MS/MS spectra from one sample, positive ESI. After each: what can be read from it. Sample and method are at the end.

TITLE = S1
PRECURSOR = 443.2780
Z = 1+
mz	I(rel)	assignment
85.0646	38.2	C5H9O+
113.0594	37.4	C6H9O2+
125.0594	59.7	C7H9O2+
139.0750	25.2	C8H11O2+
163.0749	17.8	C10H11O2+
181.0856	49.5	C10H13O3+
245.1531	16.2	C16H21O2+
283.1685	100.0	C19H23O2+
311.1995	18.7	C21H27O2+
313.2154	18.0	C21H29O2+
367.2256	43.3	C24H31O3+ (loss of C3H8O2)
407.2566	82.0	C27H35O3+ (loss of 2 H2O)
425.2672	80.3	C27H37O4+ (loss of H2O)
443.2779	52.8	precursor
Call: Composition C27H39O5+; not identified further. Elutes at 263 s.

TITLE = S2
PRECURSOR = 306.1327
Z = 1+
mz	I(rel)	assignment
55.0180	4.2	C3H3O+
79.0540	6.5	C6H7+
93.0697	6.0	C7H9+
107.0489	4.5	C7H7O+
107.0853	9.8	C8H11+
117.0696	13.6	C9H9+
121.0644	4.5	C8H9O+
126.0546	6.0	C6H8NO2+
135.0801	24.5	C9H11O+
163.0749	100.0	C10H11O2+
164.0783	5.8
181.0854	10.1	C10H13O3+
195.1011	7.0	C11H15O3+
Call: Composition C16H20NO5+; not identified further. Elutes at 265 s.

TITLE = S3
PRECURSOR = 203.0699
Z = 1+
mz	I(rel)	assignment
91.0540	1.6	C7H7+
115.0539	12.2	C9H7+ (loss of C3H4O3)
117.0696	1.3	C9H9+ (loss of C3H2O3)
143.0488	14.4	C10H7O+ (loss of C2H4O2)
144.0569	1.3
144.0804	4.3
147.0800	3.6	C10H11O+ (loss of C2O2)
160.0514	10.0	C10H8O2+•
161.0593	5.2	C10H9O2+ (loss of C2H2O)
171.0436	16.5	C11H7O2+ (loss of CH4O)
172.0475	1.3
175.0748	8.7	C11H11O2+ (loss of CO)
188.0463	8.0	C11H8O3+•
203.0697	100.0	precursor
Call: Composition C12H11O3+; not identified further. Elutes at 263 s.

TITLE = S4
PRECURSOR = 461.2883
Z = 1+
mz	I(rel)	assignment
85.0646	26.5	C5H9O+
113.0594	24.3	C6H9O2+
223.1473	15.2	C17H19+
237.1632	16.0	C18H21+
253.1580	15.1	C18H21O+
255.1738	16.0	C18H23O+
265.1581	24.8
273.1843	31.1	C18H25O2+
283.1685	100.0	C19H23O2+
301.1788	84.2	C19H25O3+
385.2363	21.8	C24H33O4+ (loss of C3H8O2)
425.2672	15.8	C27H37O4+ (loss of 2 H2O)
443.2779	55.8	C27H39O5+ (loss of H2O)
461.2903	22.4	precursor
Call: Composition C27H41O6+; not identified further. Elutes at 263 s.

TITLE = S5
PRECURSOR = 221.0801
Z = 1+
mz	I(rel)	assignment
69.0343	14.7	C4H5O+
105.0695	7.3	C8H9+
107.0853	7.6	C8H11+
111.0438	27.0	C6H7O2+
117.0695	7.0	C9H9+
119.0853	7.5	C9H11+
137.0594	100.0	C8H9O2+ (loss of C4H4O2)
147.1163	7.6
161.0593	6.9	C10H9O2+ (loss of C2H4O2)
175.0749	12.8	C11H11O2+ (loss of CH2O2)
175.1113	9.2
181.0854	71.2
203.0698	57.8	C12H11O3+ (loss of H2O)
221.0771	46.2
Call: Composition C12H13O4+; not identified further. Elutes at 264 s.

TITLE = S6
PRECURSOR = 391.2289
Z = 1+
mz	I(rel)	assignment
149.0230	12.1
177.0878	100.0	C7H9N6+
207.0983	83.0	C8H11N6O+
208.1016	4.6
253.1403	4.7
283.1505	34.5
Call: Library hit: Hexa(methoxymethyl)melamine; C15H30N6O6; [M+H]+; C(OC)N(COC)c1nc(N(COC)COC)nc(N(COC)COC)n1. Belongs to Organonitrogen compounds. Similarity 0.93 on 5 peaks. Elutes at 262 s.

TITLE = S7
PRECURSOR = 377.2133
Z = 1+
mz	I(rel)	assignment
163.0723	39.7	C6H7N6+
177.0878	100.0	C7H9N6+
178.0919	4.1
207.0983	89.1	C8H11N6O+
208.1018	4.5
239.1245	11.1
253.1401	4.8
269.1350	13.8
283.1506	20.8	C11H19N6O3+ (loss of C3H10O3)
Call: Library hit: COCN(CO)c1nc(N(COC)COC)nc(N(COC)COC)n1; C14H28N6O6; [M+H]+. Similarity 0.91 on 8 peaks. Elutes at 263 s.

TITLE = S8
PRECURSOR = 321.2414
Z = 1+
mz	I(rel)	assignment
71.0490	36.0	C4H7O+
81.0697	36.3	C6H9+
93.0697	55.6	C7H9+
95.0853	44.1	C7H11+
107.0853	100.0	C8H11+
109.1010	47.0	C8H13+
121.1009	72.1	C9H13+
127.1113	49.4	C8H15O+
135.1165	57.8	C10H15+
141.0475	99.7
163.1113	71.9	C11H15O+
181.1217	35.4	C11H17O2+
231.0646	61.8
303.2306	51.2	C20H31O2+ (loss of H2O)
Call: Composition C20H33O3+; not identified further. Elutes at 266 s.

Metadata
Source: Alternaria
Instrument: Q Exactive
Study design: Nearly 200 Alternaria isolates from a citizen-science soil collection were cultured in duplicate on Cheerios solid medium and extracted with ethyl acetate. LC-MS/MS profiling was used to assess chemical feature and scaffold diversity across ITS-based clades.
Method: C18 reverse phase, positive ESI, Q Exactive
Material: fungal culture extract
Time: 3 weeks
Extract: ethyl acetate
Project: Chemical and Genetic Fungal Diversity
Keywords: LCMS, ALTERNARIA
